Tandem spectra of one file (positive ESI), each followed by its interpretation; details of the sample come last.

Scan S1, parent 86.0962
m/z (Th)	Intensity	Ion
41.0385	86	C3H5+ (loss of C2H7N)
42.0339	12	C2H4N+ (loss of C3H8)
43.0541	74	C3H7+ (loss of C2H5N)
44.0494	258	C2H6N+ (loss of C3H6)
57.0573	22
58.0650	12	C3H8N+ (loss of C2H4)
69.0333	12
69.0697	104	C5H9+ (loss of NH3)
71.0430	9
86.0963	999	precursor
Assignment: The ion is C5H12N+. Possibly formed in the source. (p = 1.00). tR 18.2 min. Energy setting: 50.

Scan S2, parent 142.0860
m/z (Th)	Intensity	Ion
40.0410	182
70.0651	999	C4H8N+ (loss of C3H4O2)
75.0306	165
96.0809	478	C6H10N+ (loss of CH2O2)
142.0865	704	precursor
Assignment: The ion is C7H12NO2+. (p = 0.99). tR 18.2 min. Energy setting: 50.

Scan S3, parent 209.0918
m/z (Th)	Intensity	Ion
70.0648	999	C4H8N+
84.0442	483	C4H6NO+
140.1713	243
181.0968	259	C9H13N2O2+ (loss of CO)
Assignment: The ion is C10H13N2O3+. Likely class: Carboxylic acids and derivatives. (p = 0.99). tR 18.2 min. Energy setting: 50.
Chance of each structure for C10H14N2O4 [M+H-H2O]+: PyroGlu-Pro, O=C1CCC(C(=O)N2CCCC2C(=O)O)N1, p=15%; not listed, p=85%

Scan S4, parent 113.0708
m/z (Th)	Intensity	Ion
44.0493	999	C2H6N+ (loss of C3H3NO)
62.9747	446
93.1067	469
113.0708	490	precursor
Assignment: The ion is C5H9N2O+. (p = 0.92). tR 18.2 min. Energy setting: 50.

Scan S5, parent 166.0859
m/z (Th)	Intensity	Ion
93.0698	31	C7H9+ (loss of C2H3NO2)
103.0540	141	C8H7+ (loss of CH5NO2)
120.0806	999	C8H10N+ (loss of CH2O2)
Assignment: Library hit: Phenylalanine; C9H11NO2; [M+H]+; NC(Cc1ccccc1)C(=O)O. Compound class: Organic acids and derivatives / Carboxylic acids and derivatives. tR 18.2 min. Energy setting: 50.

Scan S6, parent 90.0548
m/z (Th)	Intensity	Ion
44.0494	999	C2H6N+ (loss of CH2O2)
90.0550	49	precursor
Assignment: The ion is C3H8NO2+. (p = 1.00). tR 18.2 min. Energy setting: 50.
Chance of each structure for C3H7NO2 [M+H]+: Alanine, CC(N)C(=O)O, p=30%; not listed, p=70%

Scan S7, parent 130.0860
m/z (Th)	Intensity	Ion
56.0494	62	C3H6N+ (loss of C3H6O2)
84.0442	304	C4H6NO+ (loss of C2H6O)
84.0806	999	C5H10N+ (loss of CH2O2)
130.0862	281	precursor
Assignment: The ion is C6H12NO2+. Likely class: Carboxylic acids and derivatives. (p = 1.00). tR 18.2 min. Energy setting: 50.

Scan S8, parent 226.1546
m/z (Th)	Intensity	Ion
70.0652	835	C4H8N+
125.0712	822	C6H9N2O+
181.1348	248
209.1288	999	C11H17N2O2+ (loss of NH3)
212.1216	224
Assignment: Ion C11H20N3O2+, likely [M+H]+ of C11H19N3O2; structure open. Likely class: Carboxylic acids and derivatives. (p = 0.85). tR 18.3 min. Energy setting: 50.

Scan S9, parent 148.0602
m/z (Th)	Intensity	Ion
44.0495	251	C2H6N+
56.0494	383	C3H6N+ (loss of C2H4O4)
84.0441	999	C4H6NO+ (loss of CH2O2 + H2O)
85.0842	606
Assignment: Ion C5H10NO4+, likely [M+H]+ of C5H9NO4; structure open. Likely class: Carboxylic acids and derivatives. (p = 0.91). tR 18.2 min. Energy setting: 50.
Chance of each structure for C5H9NO4 [M+H]+: glutamic acid, NC(CCC(=O)O)C(=O)O, p=48%; 2-Oxo-4-hydroxy-5-aminovalerate, NCC(O)CC(=O)C(=O)O, p=7%; 4-Hydroxyglutamate semialdehyde, NC(CC(O)C=O)C(=O)O, p=4%; not listed, p=41%

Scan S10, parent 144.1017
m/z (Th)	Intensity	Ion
55.0543	129	C4H7+ (loss of C3H7NO2)
70.0648	283	C4H8N+ (loss of C3H6O2)
98.0602	292	C5H8NO+ (loss of C2H6O)
98.0963	999	C6H12N+ (loss of CH2O2)
144.1020	214	precursor
Assignment: The ion is C7H14NO2+. Likely class: Carboxylic acids and derivatives. (p = 1.00). tR 18.2 min. Energy setting: 50.

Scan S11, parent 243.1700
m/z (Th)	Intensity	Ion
82.9349	175
84.0804	953	C5H10N+
86.0965	262	C5H12N+
98.0599	248	C5H8NO+
98.0962	999	C6H12N+
Assignment: The ion is C12H23N2O3+. (p = 1.00). tR 18.2 min. Energy setting: 50.

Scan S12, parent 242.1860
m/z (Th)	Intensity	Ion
84.0806	668	C5H10N+
86.0965	652	C5H12N+
141.1020	755	C7H13N2O+
197.1656	404	C11H21N2O+ (loss of CH3NO)
225.1595	999	C12H21N2O2+ (loss of NH3)
Assignment: Ion C12H24N3O2+, likely [M+H]+ of C12H23N3O2; structure open. (p = 0.86). tR 18.3 min. Energy setting: 50.

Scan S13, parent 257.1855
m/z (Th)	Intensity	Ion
70.0652	200	C4H8N+
98.0601	193	C5H8NO+
98.0964	999	C6H12N+
131.8892	108
246.8565	119
Assignment: The ion is C13H25N2O3+. (p = 0.92). tR 18.2 min. Energy setting: 50.

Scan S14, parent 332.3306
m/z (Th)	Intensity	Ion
58.0650	391	C3H8N+
91.0541	999	C7H7+
240.2683	248	C16H34N+ (loss of C7H8)
332.3307	438	precursor
Assignment: The ion is C23H42N+. Likely class: Benzene and substituted derivatives. (p = 1.00). tR 18.2 min. Energy setting: 50.

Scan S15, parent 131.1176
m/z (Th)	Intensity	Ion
58.0290	202	C2H4NO+ (loss of C4H11N)
69.0697	398	C5H9+ (loss of CH6N2O)
85.0842	416
86.0962	999	C5H12N+ (loss of CH3NO)
103.0540	296
114.0913	382	C6H12NO+ (loss of NH3)
131.1175	196	precursor
Assignment: Ion C6H15N2O+, likely [M+H]+ of C6H14N2O; structure open. Likely class: Carboxylic acids and derivatives. (p = 0.95). tR 18.3 min. Energy setting: 50.
Chance of each structure for C6H14N2O [M+H]+: N-(5-aminopentyl)formamide, NCCCCCNC=O, p=45%; not listed, p=55%

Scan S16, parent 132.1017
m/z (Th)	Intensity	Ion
44.0493	115	C2H6N+ (loss of C4H8O2)
57.0334	66
69.0697	58	C5H9+ (loss of CH5NO2)
86.0601	32
86.0963	999	C5H12N+ (loss of CH2O2)
132.1020	38	precursor
Assignment: Tentative: Leucine (C6H13NO2, [M+H]+), C(N)(CC(C)C)C(=O)O, or a close isomer. The spectrum does not separate it from Norleucine (CCCCC(N)C(=O)O). (Organic acids and derivatives / Carboxylic acids and derivatives). tR 18.2 min. Energy setting: 50.

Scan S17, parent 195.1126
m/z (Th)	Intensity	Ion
44.9372	497
59.0112	408
70.0650	999	C4H8N+
98.0601	559	C5H8NO+ (loss of C5H7NO)
190.1841	409
Assignment: The ion is C10H15N2O2+. (p = 0.98). tR 18.2 min. Energy setting: 50.

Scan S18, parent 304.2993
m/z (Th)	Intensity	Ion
58.0650	343	C3H8N+
91.0541	999	C7H7+
212.2372	213	C14H30N+ (loss of C7H8)
304.2996	413	precursor
Assignment: [M]+ of C21H38N: Benzododecinium, CCCCCCCCCCCC[N+](C)(C)Cc1ccccc1, or an isomer much like it. Likely class: Benzene and substituted derivatives. (p = 0.97). tR 18.3 min. Energy setting: 50.
Chance of each structure for C21H38N [M]+: Benzododecinium, CCCCCCCCCCCC[N+](C)(C)Cc1ccccc1, p=97%; not listed, p=3%

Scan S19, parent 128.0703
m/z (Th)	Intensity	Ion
55.0541	252	C4H7+ (loss of C2H3NO2)
66.9367	50
70.0652	143	C4H8N+ (loss of C2H2O2)
82.0650	999	C5H8N+ (loss of CH2O2)
100.0757	179	C5H10NO+ (loss of CO)
111.9716	46
128.0704	391	precursor
Assignment: The ion is C6H10NO2+. (p = 1.00). tR 18.2 min. Energy setting: 50.

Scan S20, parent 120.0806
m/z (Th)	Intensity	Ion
42.0337	26	C2H4N+ (loss of C6H6)
56.0494	297	C3H6N+ (loss of C5H4)
57.0334	37
74.0599	346
77.0382	36	C6H5+ (loss of C2H5N)
84.0442	22
91.0541	48	C7H7+ (loss of CH3N)
93.0695	95	C7H9+ (loss of HCN)
102.0548	72
103.0541	548	C8H7+ (loss of NH3)
120.0806	999	precursor
Assignment: The ion is C8H10N+. Possibly formed in the source. (p = 1.00). tR 18.2 min. Energy setting: 50.

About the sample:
Instrument: Thermo Orbitrap Exploris 240
Run type: pooled QC
Sample metadata: material: Bacterial cells
Title: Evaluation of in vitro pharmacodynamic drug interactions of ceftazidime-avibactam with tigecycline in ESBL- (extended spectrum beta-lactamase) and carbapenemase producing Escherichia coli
